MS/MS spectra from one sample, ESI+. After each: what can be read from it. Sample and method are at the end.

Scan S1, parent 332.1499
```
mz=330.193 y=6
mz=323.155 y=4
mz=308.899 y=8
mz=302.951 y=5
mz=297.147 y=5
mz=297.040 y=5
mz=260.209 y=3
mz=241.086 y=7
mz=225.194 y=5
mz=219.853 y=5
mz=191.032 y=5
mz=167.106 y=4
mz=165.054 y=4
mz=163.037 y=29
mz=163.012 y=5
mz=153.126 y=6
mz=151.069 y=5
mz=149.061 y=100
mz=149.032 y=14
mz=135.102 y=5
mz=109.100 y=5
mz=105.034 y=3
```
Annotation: Ion formula C18H22NO5+; adduct and structure open. It comes off at 286 s.
Candidates for C18H18O5 [M+NH4]+, with the chance of each: Diethylene glycol dibenzoate, O=C(OCCOCCOC(=O)c1ccccc1)c1ccccc1 (0.18); other (0.82)
Peak assignments: 135.102 = C6H15O3+; 149.061 = C9H9O2+; 241.086 = C15H13O3+ (C3H9NO2 lost)

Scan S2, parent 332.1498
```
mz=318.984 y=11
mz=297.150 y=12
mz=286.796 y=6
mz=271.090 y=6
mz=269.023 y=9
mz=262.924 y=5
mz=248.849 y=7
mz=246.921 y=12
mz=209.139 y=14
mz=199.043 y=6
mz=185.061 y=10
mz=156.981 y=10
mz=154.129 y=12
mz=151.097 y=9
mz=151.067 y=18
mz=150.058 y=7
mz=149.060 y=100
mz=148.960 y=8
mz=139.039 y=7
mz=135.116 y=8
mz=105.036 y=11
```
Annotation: Ion formula C18H22NO5+; adduct and structure open. It comes off at 286 s.
Peak assignments: 139.039 = C7H7O3+; 149.060 = C9H9O2+; 151.097 = C6H15O4+; 185.061 = C12H9O2+

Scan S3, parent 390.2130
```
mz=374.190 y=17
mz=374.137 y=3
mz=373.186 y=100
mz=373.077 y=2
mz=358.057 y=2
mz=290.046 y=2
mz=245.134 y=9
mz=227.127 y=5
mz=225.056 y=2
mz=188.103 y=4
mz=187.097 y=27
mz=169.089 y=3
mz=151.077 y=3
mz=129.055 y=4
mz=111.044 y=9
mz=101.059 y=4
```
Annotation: Ion C18H32NO8+, likely [M+NH4]+ of C18H28O8; structure open. It comes off at 315 s.
Candidates for C18H28O8 [M+NH4]+, with the chance of each: O=C1CCCCC(=O)OCCCOC(=O)CCCCC(=O)OCCCO1 (in silico) (0.09); CC1COC(=O)CCCCC(=O)OC(C)COC(=O)CCCCC(=O)O1 (in silico) (0.05); CC1COC(=O)CCCCC(=O)OCC(C)OC(=O)CCCCC(=O)O1 (in silico) (0.03); other (0.83)
Peak assignments: 111.044 = C6H7O2+; 187.097 = C9H15O4+; 373.186 = C18H29O8+ (NH3 lost)

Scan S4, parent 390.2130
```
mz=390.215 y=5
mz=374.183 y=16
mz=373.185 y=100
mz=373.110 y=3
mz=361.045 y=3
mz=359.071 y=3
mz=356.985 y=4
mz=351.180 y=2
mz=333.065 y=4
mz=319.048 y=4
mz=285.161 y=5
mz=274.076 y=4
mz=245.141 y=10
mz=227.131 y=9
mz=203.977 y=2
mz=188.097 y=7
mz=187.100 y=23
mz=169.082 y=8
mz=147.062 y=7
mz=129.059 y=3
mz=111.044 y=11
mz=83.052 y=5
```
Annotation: Ion formula C18H32NO8+; adduct and structure open. It comes off at 317 s.
Peak assignments: 111.044 = C6H7O2+; 187.100 = C12H13NO+•; 373.185 = C18H29O8+ (NH3 lost); 374.183 = C17H28NO8+ (CH4 lost); 390.215 = C18H32NO8+ precursor

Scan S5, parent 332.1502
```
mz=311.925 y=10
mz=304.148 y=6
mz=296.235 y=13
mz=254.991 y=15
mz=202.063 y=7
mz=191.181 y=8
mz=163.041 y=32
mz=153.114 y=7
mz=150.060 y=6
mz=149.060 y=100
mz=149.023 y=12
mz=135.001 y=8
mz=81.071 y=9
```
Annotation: Ion formula C18H22NO5+; adduct and structure open. It comes off at 364 s.
Peak assignments: 81.071 = C6H9+; 149.060 = C9H9O2+

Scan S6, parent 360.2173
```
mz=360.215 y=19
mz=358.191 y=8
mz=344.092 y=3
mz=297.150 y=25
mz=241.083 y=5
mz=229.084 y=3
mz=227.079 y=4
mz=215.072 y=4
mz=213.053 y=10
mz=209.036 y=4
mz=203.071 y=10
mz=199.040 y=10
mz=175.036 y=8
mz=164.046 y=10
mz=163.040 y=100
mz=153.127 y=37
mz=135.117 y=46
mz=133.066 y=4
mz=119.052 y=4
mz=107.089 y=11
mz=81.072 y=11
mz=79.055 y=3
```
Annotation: Ion C21H30NO4+, likely [M+NH4]+ of C21H26O4; structure open. It comes off at 369 s.
Candidates for C21H26O4 [M+NH4]+, with the chance of each: CCOC(C)(C)C=CCC(C)=CCOc1ccc2ccc(=O)oc2c1 (in silico) (0.14); other (0.86)
Peak assignments: 135.117 = C10H15+; 153.127 = C10H17O+; 163.040 = C9H7O3+; 203.071 = C12H11O3+; 297.150 = C19H21O3+ (C2H9NO lost); 360.215 = C21H30NO4+ precursor

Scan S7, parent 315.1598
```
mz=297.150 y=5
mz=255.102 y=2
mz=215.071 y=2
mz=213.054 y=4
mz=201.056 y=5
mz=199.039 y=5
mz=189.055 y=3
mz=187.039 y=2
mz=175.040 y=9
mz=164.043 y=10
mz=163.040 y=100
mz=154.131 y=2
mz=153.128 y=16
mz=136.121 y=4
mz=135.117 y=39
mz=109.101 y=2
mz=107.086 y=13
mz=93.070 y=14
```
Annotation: Ion formula C19H23O4+; adduct and structure open. It comes off at 370 s.
Peak assignments: 93.070 = C7H9+; 107.086 = C8H11+; 135.117 = C10H15+; 153.128 = C10H17O+; 163.040 = C9H7O3+; 175.040 = C10H7O3+; 199.039 = C12H7O3+; 201.056 = C12H9O3+; 297.150 = C19H21O3+ (H2O lost)

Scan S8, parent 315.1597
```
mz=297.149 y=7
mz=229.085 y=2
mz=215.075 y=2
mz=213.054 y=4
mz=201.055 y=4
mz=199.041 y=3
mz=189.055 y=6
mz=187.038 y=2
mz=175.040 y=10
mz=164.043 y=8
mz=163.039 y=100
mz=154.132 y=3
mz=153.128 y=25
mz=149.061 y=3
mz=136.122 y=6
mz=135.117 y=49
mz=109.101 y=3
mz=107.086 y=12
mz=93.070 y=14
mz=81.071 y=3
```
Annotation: Ion formula C19H23O4+; adduct and structure open. It comes off at 372 s.
Peak assignments: 93.070 = C7H9+; 107.086 = C8H11+; 135.117 = C10H15+; 153.128 = C10H17O+; 163.039 = C9H7O3+; 175.040 = C10H7O3+; 189.055 = C11H9O3+; 201.055 = C12H9O3+; 297.149 = C19H21O3+ (H2O lost)

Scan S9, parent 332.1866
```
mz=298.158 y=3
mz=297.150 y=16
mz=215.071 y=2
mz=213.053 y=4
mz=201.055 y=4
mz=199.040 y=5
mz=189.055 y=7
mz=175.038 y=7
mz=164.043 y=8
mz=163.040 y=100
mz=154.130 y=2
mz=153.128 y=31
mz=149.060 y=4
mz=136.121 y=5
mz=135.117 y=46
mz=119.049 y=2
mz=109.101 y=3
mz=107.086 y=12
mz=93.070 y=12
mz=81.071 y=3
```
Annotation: Ion C19H26NO4+, likely [M+NH4]+ of C19H22O4; structure open. It comes off at 372 s.
Candidates for C19H22O4 [M+NH4]+, with the chance of each: CC(=CCOc1ccc2ccc(=O)oc2c1)CCC1OC1(C)C (0.10); C=C(C)C(O)CCC(C)=CCOc1ccc2ccc(=O)oc2c1 (0.03); other (0.87)
Peak assignments: 93.070 = C7H9+; 107.086 = C8H11+; 135.117 = C10H15+; 153.128 = C10H17O+; 163.040 = C9H7O3+; 189.055 = C11H9O3+; 297.150 = C19H21O3+ (H2O + NH3 lost)

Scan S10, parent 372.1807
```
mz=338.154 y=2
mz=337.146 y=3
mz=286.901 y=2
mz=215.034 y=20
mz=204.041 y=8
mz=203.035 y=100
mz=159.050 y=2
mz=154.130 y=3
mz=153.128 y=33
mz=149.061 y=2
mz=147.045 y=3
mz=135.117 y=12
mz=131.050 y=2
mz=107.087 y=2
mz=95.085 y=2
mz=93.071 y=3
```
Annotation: Ion C21H26NO5+, likely [M+NH4]+ of C21H22O5; structure open. Likely class: Coumarins and derivatives. It comes off at 401 s.
Candidates for C21H22O5 [M+NH4]+, with the chance of each: Epoxybergamottin, CC(=CCOc1c2ccoc2cc2oc(=O)ccc12)CCC1OC1(C)C (0.17); other (0.83)
Peak assignments: 135.117 = C10H15+; 153.128 = C10H17O+; 203.035 = C11H7O4+; 215.034 = C12H7O4+

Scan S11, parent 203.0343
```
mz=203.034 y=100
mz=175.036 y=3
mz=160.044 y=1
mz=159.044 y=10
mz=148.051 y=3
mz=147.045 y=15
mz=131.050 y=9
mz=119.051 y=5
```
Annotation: Ion formula C11H7O4+; adduct and structure open. It comes off at 401 s.
Peak assignments: 131.050 = C9H7O+ (C2O3 lost); 147.045 = C9H7O2+ (C2O2 lost); 159.044 = C10H7O2+ (CO2 lost); 203.034 = C11H7O4+ precursor

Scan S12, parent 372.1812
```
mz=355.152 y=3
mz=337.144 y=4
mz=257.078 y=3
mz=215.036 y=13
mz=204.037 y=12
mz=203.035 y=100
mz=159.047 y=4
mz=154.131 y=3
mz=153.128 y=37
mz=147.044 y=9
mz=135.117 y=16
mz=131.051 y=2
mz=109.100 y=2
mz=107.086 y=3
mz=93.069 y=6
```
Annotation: Ion C21H26NO5+, likely [M+NH4]+ of C21H22O5; structure open. It comes off at 403 s.
Candidates for C21H22O5 [M+NH4]+, with the chance of each: Epoxybergamottin, CC(=CCOc1c2ccoc2cc2oc(=O)ccc12)CCC1OC1(C)C (0.17); other (0.83)
Peak assignments: 93.069 = C7H9+; 135.117 = C10H15+; 147.044 = C9H7O2+; 153.128 = C10H17O+; 203.035 = C11H7O4+; 215.036 = C12H7O4+; 337.144 = C21H21O4+ (H2O + NH3 lost)

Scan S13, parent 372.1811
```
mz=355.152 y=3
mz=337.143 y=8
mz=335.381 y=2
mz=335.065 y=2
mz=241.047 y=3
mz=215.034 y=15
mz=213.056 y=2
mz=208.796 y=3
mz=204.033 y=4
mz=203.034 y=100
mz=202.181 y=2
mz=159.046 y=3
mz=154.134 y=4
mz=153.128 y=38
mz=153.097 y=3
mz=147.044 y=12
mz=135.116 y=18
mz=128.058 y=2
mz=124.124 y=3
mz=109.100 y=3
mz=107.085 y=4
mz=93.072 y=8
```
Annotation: Ion C21H26NO5+, likely [M+NH4]+ of C21H22O5; structure open. It comes off at 404 s.
Candidates for C21H22O5 [M+NH4]+, with the chance of each: Epoxybergamottin, CC(=CCOc1c2ccoc2cc2oc(=O)ccc12)CCC1OC1(C)C (0.17); other (0.83)
Peak assignments: 147.044 = C9H7O2+; 153.128 = C10H17O+; 203.034 = C11H7O4+; 215.034 = C12H7O4+; 337.143 = C21H21O4+ (H2O + NH3 lost)

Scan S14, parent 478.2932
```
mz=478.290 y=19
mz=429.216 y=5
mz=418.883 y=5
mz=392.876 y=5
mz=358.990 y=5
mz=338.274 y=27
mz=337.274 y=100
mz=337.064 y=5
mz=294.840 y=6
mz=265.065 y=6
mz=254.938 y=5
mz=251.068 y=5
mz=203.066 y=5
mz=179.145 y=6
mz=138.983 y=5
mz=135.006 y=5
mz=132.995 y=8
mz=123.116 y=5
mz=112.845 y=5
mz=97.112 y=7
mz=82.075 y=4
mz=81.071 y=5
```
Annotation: lysophosphatidylethanolamine; LPE 18:2; C23H44NO7P; [M+H]+. Double-bond position and branching are not determined. It comes off at 406 s.
Peak assignments: 179.145 = C12H19O+; 251.068 = C9H16O6P+; 337.274 = C21H37O3+; 478.290 = C23H45NO7P+ precursor

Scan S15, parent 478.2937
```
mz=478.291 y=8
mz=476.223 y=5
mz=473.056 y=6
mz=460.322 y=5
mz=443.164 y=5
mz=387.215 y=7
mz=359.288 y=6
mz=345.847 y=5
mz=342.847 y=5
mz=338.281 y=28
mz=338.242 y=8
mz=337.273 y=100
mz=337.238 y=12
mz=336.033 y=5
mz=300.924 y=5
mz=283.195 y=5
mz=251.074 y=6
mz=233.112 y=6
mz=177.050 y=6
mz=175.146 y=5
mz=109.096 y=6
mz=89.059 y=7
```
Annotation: [M+H]+ of LPE 18:2, C23H44NO7P (rule-based lipid annotation). The chain is known only by its carbons and double bonds. It comes off at 407 s.
Peak assignments: 337.238 = C20H33O4+; 337.273 = C21H37O3+; 478.291 = C23H45NO7P+ precursor

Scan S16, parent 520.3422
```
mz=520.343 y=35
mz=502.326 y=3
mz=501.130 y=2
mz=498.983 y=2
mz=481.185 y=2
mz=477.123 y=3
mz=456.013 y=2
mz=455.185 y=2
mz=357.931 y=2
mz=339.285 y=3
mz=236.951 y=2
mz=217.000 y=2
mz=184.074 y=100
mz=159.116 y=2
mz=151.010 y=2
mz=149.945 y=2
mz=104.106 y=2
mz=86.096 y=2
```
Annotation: Level 3: LPC 18:2 | C26H50NO7P | [M+H]+. It comes off at 411 s.
Peak assignments: 184.074 = C5H15NO4P+; 520.343 = C26H51NO7P+ precursor

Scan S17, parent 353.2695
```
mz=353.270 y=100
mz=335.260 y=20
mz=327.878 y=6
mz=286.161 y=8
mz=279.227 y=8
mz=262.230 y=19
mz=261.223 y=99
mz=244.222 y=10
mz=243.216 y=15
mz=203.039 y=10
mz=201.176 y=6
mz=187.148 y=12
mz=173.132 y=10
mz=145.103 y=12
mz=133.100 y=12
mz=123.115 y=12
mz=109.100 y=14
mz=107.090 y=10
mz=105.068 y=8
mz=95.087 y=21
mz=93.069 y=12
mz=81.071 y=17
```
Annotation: Ion formula C21H37O4+; adduct and structure open. It comes off at 414 s.
Peak assignments: 81.071 = C6H9+; 93.069 = C7H9+; 95.087 = C7H11+; 145.103 = C11H13+; 173.132 = C13H17+; 261.223 = C18H29O+ (C3H8O3 lost); 262.230 = C18H30O+•; 335.260 = C21H35O3+ (H2O lost); 353.270 = C21H37O4+ precursor

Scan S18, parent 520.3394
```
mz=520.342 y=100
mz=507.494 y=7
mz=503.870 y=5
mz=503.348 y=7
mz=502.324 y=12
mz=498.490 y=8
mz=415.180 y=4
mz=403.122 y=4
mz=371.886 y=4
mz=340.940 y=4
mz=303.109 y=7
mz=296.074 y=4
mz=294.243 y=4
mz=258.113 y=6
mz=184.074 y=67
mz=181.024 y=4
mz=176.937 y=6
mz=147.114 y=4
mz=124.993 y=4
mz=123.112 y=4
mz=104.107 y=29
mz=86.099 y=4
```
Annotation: Fragments are those of a lysophosphatidylcholine. Mass fits LPC 18:2, C26H50NO7P, as [M+H]+. It comes off at 420 s.
Peak assignments: 104.107 = C5H14NO+; 184.074 = C5H15NO4P+; 294.243 = C18H32NO2+; 520.342 = C26H51NO7P+ precursor

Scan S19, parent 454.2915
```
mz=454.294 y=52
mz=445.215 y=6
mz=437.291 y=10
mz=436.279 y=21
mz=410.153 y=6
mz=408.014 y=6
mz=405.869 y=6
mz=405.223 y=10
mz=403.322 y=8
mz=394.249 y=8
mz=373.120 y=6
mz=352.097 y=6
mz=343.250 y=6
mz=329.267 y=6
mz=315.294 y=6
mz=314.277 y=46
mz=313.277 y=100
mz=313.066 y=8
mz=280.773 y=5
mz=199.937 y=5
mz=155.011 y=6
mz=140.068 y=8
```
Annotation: Fragments are those of a lysophosphatidylethanolamine. Mass fits LPE 16:0, C21H44NO7P, as [M+H]+. It comes off at 432 s.
Peak assignments: 155.011 = C3H8O5P+; 313.277 = C19H37O3+; 454.294 = C21H45NO7P+ precursor

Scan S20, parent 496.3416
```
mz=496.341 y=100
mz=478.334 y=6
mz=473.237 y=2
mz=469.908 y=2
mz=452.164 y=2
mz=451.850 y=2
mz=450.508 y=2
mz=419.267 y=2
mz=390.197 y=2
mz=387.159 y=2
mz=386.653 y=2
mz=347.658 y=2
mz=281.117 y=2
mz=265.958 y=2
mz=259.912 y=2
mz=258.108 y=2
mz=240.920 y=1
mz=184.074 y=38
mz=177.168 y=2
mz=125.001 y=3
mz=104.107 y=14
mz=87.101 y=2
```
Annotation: Level 3: LPC 16:0 | C24H50NO7P | [M+H]+. Branching and the place of the chain on the backbone are not determined. It comes off at 438 s.
Peak assignments: 104.107 = C5H14NO+; 125.001 = C2H6O4P+; 184.074 = C5H15NO4P+; 281.117 = C11H22O6P+; 478.334 = C24H49NO6P+ (H2O lost); 496.341 = C24H51NO7P+ precursor

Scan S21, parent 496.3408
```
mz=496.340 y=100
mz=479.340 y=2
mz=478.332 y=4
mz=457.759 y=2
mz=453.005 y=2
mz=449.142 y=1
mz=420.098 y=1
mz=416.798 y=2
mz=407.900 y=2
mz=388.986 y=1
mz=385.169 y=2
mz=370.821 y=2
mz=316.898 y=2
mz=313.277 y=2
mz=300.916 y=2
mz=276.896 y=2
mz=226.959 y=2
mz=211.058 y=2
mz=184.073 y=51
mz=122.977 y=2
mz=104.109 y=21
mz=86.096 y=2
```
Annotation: [M+H]+ of LPC 16:0, C24H50NO7P (rule-based lipid annotation). It comes off at 438 s.
Peak assignments: 184.073 = C5H15NO4P+; 478.332 = C24H49NO6P+ (H2O lost); 496.340 = C24H51NO7P+ precursor

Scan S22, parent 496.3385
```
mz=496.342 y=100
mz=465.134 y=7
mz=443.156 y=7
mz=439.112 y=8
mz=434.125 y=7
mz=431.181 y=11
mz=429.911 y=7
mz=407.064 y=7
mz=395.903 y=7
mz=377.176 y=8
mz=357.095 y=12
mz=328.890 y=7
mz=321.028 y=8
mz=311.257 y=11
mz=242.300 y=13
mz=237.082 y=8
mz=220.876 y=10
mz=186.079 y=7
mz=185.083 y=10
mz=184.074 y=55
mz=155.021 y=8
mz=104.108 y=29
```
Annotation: LPC 16:0, C24H50NO7P, [M+H]+; lysophosphatidylcholine by its class-specific fragments. It comes off at 441 s.
Peak assignments: 104.108 = C5H14NO+; 155.021 = C6H5NO4+•; 184.074 = C5H15NO4P+; 496.342 = C24H51NO7P+ precursor

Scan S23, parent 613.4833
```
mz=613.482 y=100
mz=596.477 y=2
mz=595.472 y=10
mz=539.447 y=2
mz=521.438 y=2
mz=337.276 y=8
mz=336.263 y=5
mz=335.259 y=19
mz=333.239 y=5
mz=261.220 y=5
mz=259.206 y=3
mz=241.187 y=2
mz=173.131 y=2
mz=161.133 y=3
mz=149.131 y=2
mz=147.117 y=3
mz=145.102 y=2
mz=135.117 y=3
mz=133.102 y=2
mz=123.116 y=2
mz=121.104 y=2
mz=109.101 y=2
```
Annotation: Ion C39H65O5+, likely [M+H]+ of C39H64O5; structure open. It comes off at 674 s.
Peak assignments: 109.101 = C8H13+; 133.102 = C10H13+; 135.117 = C10H15+; 145.102 = C11H13+; 147.117 = C11H15+; 161.133 = C12H17+; 259.206 = C18H27O+; 335.259 = C21H35O3+; 337.276 = C21H37O3+; 521.438 = C36H57O2+ (C3H8O3 lost); 539.447 = C36H59O3+ (C3H6O2 lost); 595.472 = C39H63O4+ (H2O lost); 613.482 = C39H65O5+ precursor

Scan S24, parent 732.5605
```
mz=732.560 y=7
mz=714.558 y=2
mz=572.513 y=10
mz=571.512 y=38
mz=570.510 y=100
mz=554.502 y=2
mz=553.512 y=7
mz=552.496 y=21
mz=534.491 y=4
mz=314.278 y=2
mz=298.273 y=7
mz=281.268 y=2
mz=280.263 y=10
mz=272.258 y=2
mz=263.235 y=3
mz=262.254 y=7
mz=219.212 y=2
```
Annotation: Ion C40H78NO10+, likely [M+H]+ of C40H77NO10; structure open. It comes off at 677 s.
Peak assignments: 262.254 = C18H32N+; 280.263 = C18H34NO+; 534.491 = C34H64NO3+; 552.496 = C38H64O2+•; 570.510 = C34H68NO5+; 732.560 = C40H78NO10+ precursor

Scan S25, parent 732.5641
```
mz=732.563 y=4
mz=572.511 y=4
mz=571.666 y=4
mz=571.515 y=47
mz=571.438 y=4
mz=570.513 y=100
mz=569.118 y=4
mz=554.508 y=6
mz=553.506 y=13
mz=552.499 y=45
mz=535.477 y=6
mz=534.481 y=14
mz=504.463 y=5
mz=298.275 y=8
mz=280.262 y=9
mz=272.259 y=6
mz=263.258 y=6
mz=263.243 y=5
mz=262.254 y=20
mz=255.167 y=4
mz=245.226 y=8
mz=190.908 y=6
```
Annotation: Ion C40H78NO10+, likely [M+H]+ of C40H77NO10; structure open. Likely class: Sphingolipids. It comes off at 678 s.
Peak assignments: 245.226 = C18H29+; 262.254 = C18H32N+; 272.259 = C16H34NO2+; 298.275 = C18H36NO2+; 504.463 = C29H62NO5+; 534.481 = C38H62O+•; 552.499 = C34H66NO4+; 570.513 = C34H68NO5+; 732.563 = C40H78NO10+ precursor

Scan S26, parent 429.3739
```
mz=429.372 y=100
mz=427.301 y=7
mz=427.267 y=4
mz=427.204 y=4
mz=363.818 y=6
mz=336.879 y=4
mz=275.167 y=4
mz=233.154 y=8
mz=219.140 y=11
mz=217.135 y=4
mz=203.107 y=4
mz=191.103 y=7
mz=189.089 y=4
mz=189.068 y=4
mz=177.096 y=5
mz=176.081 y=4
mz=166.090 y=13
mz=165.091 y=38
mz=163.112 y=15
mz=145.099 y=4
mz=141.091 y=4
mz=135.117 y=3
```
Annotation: Ion formula C29H49O2+; adduct and structure open. It comes off at 754 s.
Peak assignments: 135.117 = C10H15+; 141.091 = C8H13O2+; 163.112 = C11H15O+; 165.091 = C10H13O2+; 203.107 = C13H15O2+; 219.140 = C14H19O2+; 233.154 = C15H21O2+; 429.372 = C29H49O2+ precursor

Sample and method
Sample origin: Citrus sinensis
Mass spectrometer: maXis 4G
Preparation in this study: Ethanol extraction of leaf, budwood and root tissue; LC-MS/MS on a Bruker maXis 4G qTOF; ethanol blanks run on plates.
Sample metadata: material: Leaf; disease rating: 1; setting: orchard grove; genotype: rootstock 897 (Cleo x Flying Dragon Trifoliate); health: Non-Survivor; strain: Ruby Red scion; extract: ethanol
Study: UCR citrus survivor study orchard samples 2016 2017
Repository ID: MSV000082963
